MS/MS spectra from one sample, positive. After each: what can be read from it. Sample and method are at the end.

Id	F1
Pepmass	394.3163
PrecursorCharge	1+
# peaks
m/z 89.060 intensiteit 1000 "C4H9O2+"
m/z 87.044 intensiteit 492 "C4H7O2+"
m/z 103.039 intensiteit 464 "C4H7O3+"
m/z 85.101 intensiteit 396 "C6H13+"
m/z 195.123 intensiteit 395 "C8H19O5+"
m/z 133.086 intensiteit 352 "C6H13O3+"
m/z 377.328 intensiteit 341
m/z 163.097 intensiteit 298 "C7H15O4+"
m/z 103.076 intensiteit 201 "C5H11O2+"
m/z 359.280 intensiteit 193 "C20H39O5+ (loss of H2O + NH3)"
m/z 147.102 intensiteit 138 "C7H15O3+"
m/z 107.070 intensiteit 78 "C4H11O3+"
m/z 177.113 intensiteit 75 "C8H17O4+"
m/z 191.092 intensiteit 74 "C8H15O5+"
m/z 209.102 intensiteit 63 "C8H17O6+"
m/z 151.097 intensiteit 59 "C6H15O4+"
m/z 77.060 intensiteit 49 "C3H9O2+"
m/z 257.248 intensiteit 44 "C16H33O2+"
Annotation: Likely formula C20H40O6 ([M+NH4]+, ion C20H44NO6+). Retention 398 s.
Possible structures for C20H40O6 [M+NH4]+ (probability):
- 0.37 2-[2-[2-(2-dodecoxyethoxy)ethoxy]ethoxy]acetic acid, CCCCCCCCCCCCOCCOCCOCCOCC(=O)O
- 0.63 other

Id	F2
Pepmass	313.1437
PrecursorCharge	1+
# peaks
m/z 91.054 intensiteit 1000 "C7H7+"
m/z 149.024 intensiteit 400 "C8H5O3+"
m/z 95.086 intensiteit 88 "C7H11+"
m/z 85.101 intensiteit 53 "C6H13+"
m/z 81.070 intensiteit 53 "C6H9+"
m/z 141.091 intensiteit 43 "C8H13O2+"
m/z 109.101 intensiteit 40 "C8H13+"
m/z 97.102 intensiteit 40 "C7H13+"
m/z 93.070 intensiteit 37
m/z 119.086 intensiteit 35
m/z 107.086 intensiteit 32
m/z 213.164 intensiteit 30
m/z 278.219 intensiteit 27
m/z 159.117 intensiteit 27
m/z 173.134 intensiteit 26
m/z 83.086 intensiteit 25
m/z 105.070 intensiteit 23
m/z 91.901 intensiteit 22
Annotation: Benzyl butyl phthalate, CCCCOC(=O)c1ccccc1C(=O)OCc1ccccc1 or a close isomer (C19H20O4, [M+H]+). Likely class: Benzene and substituted derivatives. Retention 374 s.
Possible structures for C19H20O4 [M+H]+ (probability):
- 0.91 Benzyl butyl phthalate, CCCCOC(=O)c1ccccc1C(=O)OCc1ccccc1
- 0.09 other

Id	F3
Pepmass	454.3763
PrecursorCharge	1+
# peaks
m/z 89.060 intensiteit 1000 "C4H9O2+"
m/z 245.212 intensiteit 562 "C14H29O3+"
m/z 157.159 intensiteit 371 "C10H21O+"
m/z 113.133 intensiteit 316 "C8H17+"
m/z 201.185 intensiteit 183 "C12H25O2+"
m/z 117.091 intensiteit 173 "C6H13O2+"
m/z 133.086 intensiteit 165 "C6H13O3+"
m/z 87.044 intensiteit 163 "C4H7O2+"
m/z 227.200 intensiteit 133 "C14H27O2+"
m/z 175.133 intensiteit 117 "C9H19O3+"
m/z 437.347 intensiteit 111 "C23H49O7+ (loss of NH3)"
m/z 83.086 intensiteit 83 "C6H11+"
m/z 87.081 intensiteit 81 "C5H11O+"
m/z 95.086 intensiteit 69 "C7H11+"
m/z 303.254 intensiteit 69
m/z 97.101 intensiteit 60 "C7H13+"
m/z 93.070 intensiteit 46 "C7H9+"
m/z 85.102 intensiteit 44 "C6H13+"
Annotation: Likely formula C23H48O7 ([M+NH4]+, ion C23H52NO7+). Likely class: Organooxygen compounds. Retention 363 s.

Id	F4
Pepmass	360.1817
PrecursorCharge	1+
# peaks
m/z 147.081 intensiteit 1000 "C10H11O+"
m/z 212.237 intensiteit 345
m/z 319.226 intensiteit 259
m/z 119.086 intensiteit 152 "C9H11+"
m/z 91.055 intensiteit 142 "C7H7+"
m/z 315.216 intensiteit 130
m/z 86.060 intensiteit 128
m/z 342.213 intensiteit 118
m/z 107.086 intensiteit 97 "C8H11+"
m/z 81.070 intensiteit 92 "C6H9+"
m/z 147.117 intensiteit 91 "C11H15+"
m/z 95.086 intensiteit 86 "C7H11+"
m/z 121.102 intensiteit 81 "C9H13+"
m/z 109.065 intensiteit 79 "C7H9O+"
m/z 258.321 intensiteit 76
m/z 93.070 intensiteit 72 "C7H9+"
m/z 172.121 intensiteit 70
Annotation: The ion is C20H26NO5+. Retention 358 s.

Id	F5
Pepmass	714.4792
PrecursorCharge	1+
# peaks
m/z 293.212 intensiteit 1000 "C18H29O3+"
m/z 125.096 intensiteit 387 "C8H13O+"
m/z 97.101 intensiteit 327 "C7H13+"
m/z 189.113 intensiteit 302 "C9H17O4+"
m/z 227.128 intensiteit 260 "C12H19O4+"
m/z 369.228 intensiteit 207 "C20H33O6+"
m/z 107.086 intensiteit 168 "C8H11+"
m/z 679.445 intensiteit 151 "C38H63O10+ (loss of H2O + NH3)"
m/z 95.086 intensiteit 150 "C7H11+"
m/z 83.086 intensiteit 128 "C6H11+"
m/z 387.239 intensiteit 120 "C20H35O7+"
m/z 81.070 intensiteit 117 "C6H9+"
m/z 109.101 intensiteit 108 "C8H13+"
m/z 275.201 intensiteit 106 "C18H27O2+"
m/z 79.054 intensiteit 99 "C6H7+"
m/z 537.343 intensiteit 97 "C30H49O8+"
m/z 435.311 intensiteit 91 "C26H43O5+"
m/z 509.349 intensiteit 86 "C29H49O7+"
Annotation: Likely formula C38H64O11 ([M+NH4]+, ion C38H68NO11+). Retention 402 s.

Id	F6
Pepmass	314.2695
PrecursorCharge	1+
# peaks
m/z 279.232 intensiteit 1000 "C18H31O2+ (loss of H2O + NH3)"
m/z 95.086 intensiteit 673 "C7H11+"
m/z 81.070 intensiteit 535 "C6H9+"
m/z 93.070 intensiteit 390 "C7H9+"
m/z 261.222 intensiteit 389 "C18H29O+ (loss of 2 H2O + NH3)"
m/z 107.086 intensiteit 385 "C8H11+"
m/z 155.143 intensiteit 317 "C10H19O+"
m/z 243.211 intensiteit 312 "C18H27+ (loss of H9NO3)"
m/z 85.101 intensiteit 267 "C6H13+"
m/z 121.102 intensiteit 262 "C9H13+"
m/z 109.101 intensiteit 262 "C8H13+"
m/z 135.081 intensiteit 251 "C9H11O+"
m/z 149.096 intensiteit 250 "C10H13O+"
m/z 79.055 intensiteit 231 "C6H7+"
m/z 169.159 intensiteit 226 "C11H21O+"
m/z 297.243 intensiteit 206 "C18H33O3+ (loss of NH3)"
m/z 83.086 intensiteit 174 "C6H11+"
m/z 131.086 intensiteit 150 "C10H11+"
Annotation: The ion is C18H36NO3+. Retention 391 s.

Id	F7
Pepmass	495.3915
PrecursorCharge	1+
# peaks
m/z 89.060 intensiteit 1000 "C4H9O2+"
m/z 133.086 intensiteit 401 "C6H13O3+"
m/z 85.101 intensiteit 210 "C6H13+"
m/z 95.086 intensiteit 112 "C7H11+"
m/z 81.070 intensiteit 109 "C6H9+"
m/z 177.112 intensiteit 104 "C8H17O4+"
m/z 97.101 intensiteit 93 "C7H13+"
m/z 83.086 intensiteit 81 "C6H11+"
m/z 109.101 intensiteit 70 "C8H13+"
m/z 117.091 intensiteit 56 "C6H13O2+"
m/z 125.096 intensiteit 55 "C8H13O+"
m/z 93.070 intensiteit 46 "C7H9+"
m/z 135.117 intensiteit 46 "C10H15+"
m/z 107.086 intensiteit 45 "C8H11+"
m/z 87.044 intensiteit 40 "C4H7O2+"
m/z 121.101 intensiteit 35
m/z 79.055 intensiteit 33
m/z 105.070 intensiteit 33
Annotation: Likely formula C26H54O8 ([M+H]+, ion C26H55O8+). Likely class: Organooxygen compounds. Retention 396 s.
Possible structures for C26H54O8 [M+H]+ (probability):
- 0.49 Dodecylheptaglycol, CCCCCCCCCCCCOCCOCCOCCOCCOCCOCCOCCO
- 0.51 other

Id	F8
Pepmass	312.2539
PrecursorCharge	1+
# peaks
m/z 270.243 intensiteit 1000 "C16H32NO2+ (loss of C2H2O)"
m/z 312.253 intensiteit 770 "C18H34NO3+ precursor"
m/z 252.232 intensiteit 579 "C16H30NO+ (loss of C2H4O2)"
m/z 95.086 intensiteit 357 "C7H11+"
m/z 81.070 intensiteit 276 "C6H9+"
m/z 109.101 intensiteit 209 "C8H13+"
m/z 83.086 intensiteit 169 "C6H11+"
m/z 93.070 intensiteit 162 "C7H9+"
m/z 277.217 intensiteit 159 "C18H29O2+ (loss of H2O + NH3)"
m/z 114.128 intensiteit 152 "C7H16N+"
m/z 107.086 intensiteit 151 "C8H11+"
m/z 235.206 intensiteit 147 "C16H27O+ (loss of C2H7NO2)"
m/z 85.102 intensiteit 142 "C6H13+"
m/z 123.080 intensiteit 137 "C8H11O+"
m/z 137.096 intensiteit 128 "C9H13O+"
m/z 97.101 intensiteit 113 "C7H13+"
m/z 121.101 intensiteit 99 "C9H13+"
m/z 113.096 intensiteit 98 "C7H13O+"
Annotation: The ion is C18H34NO3+. Retention 364 s.

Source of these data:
Organism listed for the study: Homo sapiens
Acquired on: Q Exactive
Preparation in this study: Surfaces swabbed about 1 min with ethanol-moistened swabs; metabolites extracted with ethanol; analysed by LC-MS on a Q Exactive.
Extract: ethanol
Material: surface swab
Setting: house
Data set: Homechem LCMS data
